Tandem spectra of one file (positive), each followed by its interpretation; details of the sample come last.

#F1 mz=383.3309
  69.0702:56 "C5H9+"
  81.0700:90 "C6H9+"
  83.0856:22 "C6H11+"
  85.0649:44 "C5H9O+"
  93.0699:35 "C7H9+"
  95.0855:54 "C7H11+"
  99.0804:58 "C6H11O+"
  105.0699:32 "C8H9+"
  107.0855:29 "C8H11+"
  109.1012:42 "C8H13+"
  119.0856:23 "C9H11+"
  121.1012:43
  131.0855:25 "C10H11+"
  133.1012:32
  135.1167:30 "C10H15+"
  145.1011:47 "C11H13+"
  147.1168:43 "C11H15+"
  159.1168:65 "C12H15+"
  161.1325:35 "C12H17+"
  173.1326:29 "C13H17+"
  185.1325:22 "C14H17+"
  187.1480:25 "C14H19+"
  199.1481:23 "C15H19+"
  213.1638:50 "C16H21+"
  241.1951:21 "C18H25+"
  253.1950:28 "C19H25+"
  255.2104:100 "C19H27+"
  383.3315:80 "C27H43O+ precursor"
Annotation: Ion formula C27H43O+; adduct and structure open. Retention 4.5 min.

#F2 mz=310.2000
  55.0547:2
  57.0340:1
  60.0812:4 "C3H10N+"
  67.0546:3
  69.0702:3
  79.0544:8 "C6H7+"
  81.0700:7 "C6H9+"
  85.0285:100 "C4H5O2+"
  86.0319:2
  93.0699:13 "C7H9+"
  95.0855:4 "C7H11+"
  105.0697:2
  107.0491:2
  107.0854:3
  109.1013:3
  111.0439:2
  121.1012:14
  123.1168:1
  131.0855:3
  135.1167:2
  144.1020:3
  149.0961:7 "C10H13O+"
  167.1067:11 "C10H15O2+"
  251.1277:32 "C14H19O4+ loss of C3H9N"
  252.1306:2
  273.1847:1
  275.1998:2
  310.2006:27 "C17H28NO4+ precursor"
Annotation: Lipid: CAR 10:3 (C17H27NO4, [M+H]+). Retention 4.5 min.

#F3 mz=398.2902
  60.0812:19 "C3H10N+"
  67.0546:6 "C5H7+"
  69.0702:5 "C5H9+"
  81.0700:21 "C6H9+"
  85.0285:59 "C4H5O2+"
  93.0699:7 "C7H9+"
  95.0855:30 "C7H11+"
  105.0698:6 "C8H9+"
  107.0855:19 "C8H11+"
  109.1012:31 "C8H13+"
  119.0856:4 "C9H11+"
  121.1012:18
  123.1168:7 "C9H15+"
  133.1012:8
  135.1168:10 "C10H15+"
  144.1019:6 "C7H14NO2+"
  145.1012:8 "C11H13+"
  147.1169:6 "C11H15+"
  149.1325:4 "C11H17+"
  159.1169:9 "C12H15+"
  161.1326:6 "C12H17+"
  175.1482:6 "C13H19+"
  177.1638:7 "C13H21+"
  201.1638:11 "C15H21+"
  219.1746:7 "C15H23O+"
  321.2057:23 "C19H29O4+ loss of C3H11NO"
  380.2802:5 "C22H38NO4+ loss of H2O"
  398.2903:100 "C22H40NO5+ precursor"
Annotation: Fragments are those of a acylcarnitine. Mass fits CAR 15:2;O, C22H39NO5, as [M+H]+. The places of the oxygens and of any double bond are not determined. Retention 4.5 min.

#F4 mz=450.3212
  67.0545:42 "C5H7+"
  76.0395:64 "C2H6NO2+"
  81.0700:77 "C6H9+"
  85.0649:42 "C5H9O+"
  93.0699:58 "C7H9+"
  95.0855:85 "C7H11+"
  105.0699:46 "C8H9+"
  107.0855:69 "C8H11+"
  109.1012:78 "C8H13+"
  119.0855:54 "C9H11+"
  121.1012:53
  131.0854:43 "C10H11+"
  133.1012:87
  135.1167:51 "C10H15+"
  145.1011:46 "C11H13+"
  147.1168:70 "C11H15+"
  149.1326:37 "C11H17+"
  157.1008:31 "C12H13+"
  158.0816:36 "C7H12NO3+"
  159.1169:45 "C12H15+"
  161.1326:52 "C12H17+"
  175.1117:49
  175.1482:45 "C13H19+"
  193.1222:44
  201.1636:46 "C15H21+"
  321.2564:41 "C24H33+"
  339.2682:61 "C24H35O+"
  414.3035:100
Annotation: C26H43NO5, seen as [M+H]+. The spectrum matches Glycoursodeoxycholic acid, CC(CCC(=O)NCC(=O)O)C1CCC2C3C(O)CC4CC(O)CCC4(C)C3CCC12C (MSI level 2). The spectrum does not separate it from glycodeoxycholic acid (CC(CCC(=O)NCC(=O)O)C1CCC2C3CCC4CC(O)CCC4(C)C3CC(O)C12C). Retention 4.6 min.

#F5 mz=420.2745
  71.0858:25
  81.0700:39
  93.0699:27 "C7H9+"
  95.0855:57 "C7H11+"
  105.0699:26 "C8H9+"
  107.0855:42 "C8H11+"
  109.1012:35
  119.0855:30 "C9H11+"
  121.1011:30
  133.1013:28
  145.1012:61 "C11H13+"
  147.1169:34 "C11H15+"
  149.0232:30
  159.1170:34 "C12H15+"
  163.1118:51
  169.1012:23 "C13H13+"
  187.1482:27
  195.1168:25 "C15H15+"
  197.1324:34 "C15H17+"
  251.1792:41
  321.2213:47 "C23H29O+ loss of CH9NO4"
  339.2317:45 "C23H31O2+ loss of CH7NO3"
  349.2162:49 "C24H29O2+ loss of H9NO3"
  365.2840:44
  367.2269:100 "C24H31O3+ loss of 2 H2O + NH3"
  383.2945:35
  385.2374:91 "C24H33O4+ loss of H2O + NH3"
  403.2486:31 "C24H35O5+ loss of NH3"
Annotation: Tentative: Dehydrocholic acid (C24H34O5, [M+NH4]+), CC(CCC(=O)O)C1CCC2C3C(=O)CC4CC(=O)CCC4(C)C3CC(=O)C12C, or a close isomer. Retention 4.5 min.

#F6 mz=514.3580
  57.0339:2
  59.0496:79 "C3H7O+"
  67.0545:1
  81.0700:3
  85.0649:2
  89.0597:2
  93.0699:1
  95.0856:2
  99.0805:2
  103.0753:15 "C5H11O2+"
  107.0855:1
  109.1011:2
  115.0755:1
  117.0910:9 "C6H13O2+"
  131.0703:100 "C6H11O3+"
  132.0736:2
  175.1331:3
  189.1122:4 "C9H17O4+"
  247.1525:1
  447.3472:3
Annotation: Ion C24H52NO10+, likely [M+NH4]+ of C24H48O10; structure open. Retention 4.6 min.
Possible structures for C24H48O10 [M+NH4]+ (probability): 0.16 CC(O)COC(C)COC(C)COC(C)COC(C)COC(C)COC(C)COC(C)C(=O)O (in silico); 0.08 CC(O)COC(C)COC(C)COC(C)C(=O)OC(C)COC(C)COC(C)COC(C)CO; 0.04 CC(O)COC(C)COC(C)COC(C)COC(C)COC(C)COC(C)COCCC(=O)O; 0.72 none of these

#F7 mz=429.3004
  69.0702:42 "C5H9+"
  71.0493:33 "C4H7O+"
  81.0700:86 "C6H9+"
  93.0700:56 "C7H9+"
  95.0855:100 "C7H11+"
  105.0698:54 "C8H9+"
  107.0855:70 "C8H11+"
  109.1012:99 "C8H13+"
  119.0857:56 "C9H11+"
  121.1011:67
  127.1116:56 "C8H15O+"
  131.0858:41 "C10H11+"
  133.1011:53
  135.1168:39 "C10H15+"
  145.1010:45 "C11H13+"
  147.1166:44 "C11H15+"
  157.1012:41 "C12H13+"
  158.1539:56
  159.1169:47 "C12H15+"
  161.1327:36 "C12H17+"
  171.1168:33 "C13H15+"
  173.1327:34 "C13H17+"
  175.1481:38 "C13H19+"
  227.1439:34 "C16H19O+"
  271.1695:45 "C18H23O2+"
  393.2796:86 "C27H37O2+ loss of 2 H2O"
  411.2904:82 "C27H39O3+ loss of H2O"
  429.3003:50 "C27H41O4+ precursor"
Annotation: Ion formula C27H41O4+; adduct and structure open. Retention 4.5 min.

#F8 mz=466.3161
  76.0395:51 "C2H6NO2+"
  81.0700:57 "C6H9+"
  85.0648:22 "C5H9O+"
  93.0699:28 "C7H9+"
  95.0856:39 "C7H11+"
  99.0805:26
  105.0700:22 "C8H9+"
  107.0856:39 "C8H11+"
  109.1013:35 "C8H13+"
  119.0855:30 "C9H11+"
  121.1012:31
  131.0857:22 "C10H11+"
  133.1012:30
  135.1167:21 "C10H15+"
  145.1012:30 "C11H13+"
  147.1169:29 "C11H15+"
  157.1014:20 "C12H13+"
  158.0813:54 "C7H12NO3+ (piece *C(C)CCC(O)=NCC(=O)O)"
  159.1170:34 "C12H15+"
  185.1325:22 "C14H17+"
  199.1482:27 "C15H19+"
  209.1328:33 "C16H17+"
  213.1641:27 "C16H21+"
  227.1434:27 "C16H19O+"
  319.2416:43 "C24H31+"
  337.2523:80 "C24H33O+"
  412.2853:100 "C26H38NO3+ loss of 3 H2O"
  430.2956:24 "C26H40NO4+ loss of 2 H2O"
Annotation: Neutral formula C26H43NO6 ([M+H]+); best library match glycocholic acid, SMILES C12(C)CCC(O)CC1CC(O)C1C2CC(O)C2(C)C(C(C)CCC(O)=NCC(=O)O)CCC12. Regioisomers cannot be ruled out by MS2. Retention 4.5 min.

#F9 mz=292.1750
  67.0546:7 "C5H7+"
  93.0699:2
  95.0855:100 "C7H11+"
  96.0888:3
  113.0960:1
  155.1066:10 "C9H15O2+"
  215.1279:12 "C11H19O4+ loss of C2H7NO2"
Annotation: Ion formula C13H26NO6+; adduct and structure open. Retention 4.5 min.

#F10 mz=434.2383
  67.0546:14 "C5H7+"
  71.0494:6 "C4H7O+"
  79.0544:10 "C6H7+"
  81.0700:20 "C6H9+"
  85.0649:9 "C5H9O+"
  91.0542:26 "C7H7+"
  93.0699:25 "C7H9+"
  95.0855:13 "C7H11+"
  105.0699:36 "C8H9+"
  107.0855:28 "C8H11+"
  117.0699:18 "C9H9+"
  119.0855:87 "C9H11+"
  121.1012:11
  123.0804:69 "C8H11O+"
  131.0855:22 "C10H11+"
  133.1011:36
  135.0804:9 "C9H11O+"
  135.1168:36 "C10H15+"
  149.0963:7 "C10H13O+"
  149.1325:9 "C11H17+"
  159.1169:81 "C12H15+"
  177.1274:100 "C12H17O+"
  183.1016:62 "C10H15O3+"
  195.1379:12 "C12H19O2+"
  237.1485:77 "C14H21O3+"
  255.1584:6 "C14H23O4+"
  297.1691:66 "C16H25O5+"
  357.1910:20 "C18H29O7+ loss of C2H7NO2"
Annotation: Ion C20H36NO9+, likely [M+NH4]+ of C20H32O9; structure open. Likely class: Carboxylic acids and derivatives. Retention 4.5 min.

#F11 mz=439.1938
  67.0555:4
  81.0711:8
  91.0553:5
  93.0710:6
  95.0866:6
  105.0699:7 "C8H9+"
  107.0855:7 "C8H11+"
  109.1013:4 "C8H13+"
  117.0699:4 "C9H9+"
  119.0855:12 "C9H11+"
  121.1011:5
  123.0804:9 "C8H11O+"
  131.0857:5 "C10H11+"
  133.1011:7
  135.1167:8 "C10H15+"
  149.0961:6 "C10H13O+"
  159.1169:10 "C12H15+"
  177.1273:10 "C12H17O+"
  183.1027:4
  197.1549:5
  237.1476:4 "C14H21O3+"
  259.1300:4 "C14H20NaO3+"
  301.1530:4
  319.1513:29 "C16H24NaO5+"
  379.1729:66 "C18H28NaO7+ loss of C2H4O2"
  380.1772:6
  385.2357:4
  439.1931:100 "C20H32NaO9+ precursor"
Annotation: Ion C20H32NaO9+, likely [M+Na]+ of C20H32O9; structure open. Retention 4.5 min.

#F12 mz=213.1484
  55.0547:4
  57.0339:4
  57.0703:2
  67.0546:12 "C5H7+"
  69.0702:6 "C5H9+"
  71.0494:53 "C4H7O+"
  79.0544:5 "C6H7+"
  81.0700:8 "C6H9+"
  83.0492:2
  83.0857:9 "C6H11+"
  85.0648:2
  91.0541:1
  93.0699:21 "C7H9+"
  95.0855:100 "C7H11+"
  96.0888:4
  97.0648:8 "C6H9O+"
  107.0855:26 "C8H11+"
  108.0887:1
  109.1011:10 "C8H13+"
  111.0803:3
  114.0374:2
  121.1013:1
  135.1168:33 "C10H15+ loss of C2H6O3"
  136.1200:2
  149.1324:1
  152.1155:1
  153.1275:15 "C10H17O+ loss of C2H4O2"
Annotation: Ion formula C12H21O3+; adduct and structure open. Retention 4.5 min.

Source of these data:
Species: Homo sapiens
MS platform: Q Exactive
Study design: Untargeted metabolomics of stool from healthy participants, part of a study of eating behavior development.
Run details: extract: ethanol-water (9:1); material: stool; clinical group: healthy; method: C18 RP-UHPLC, Q Exactive, positive mode
Title: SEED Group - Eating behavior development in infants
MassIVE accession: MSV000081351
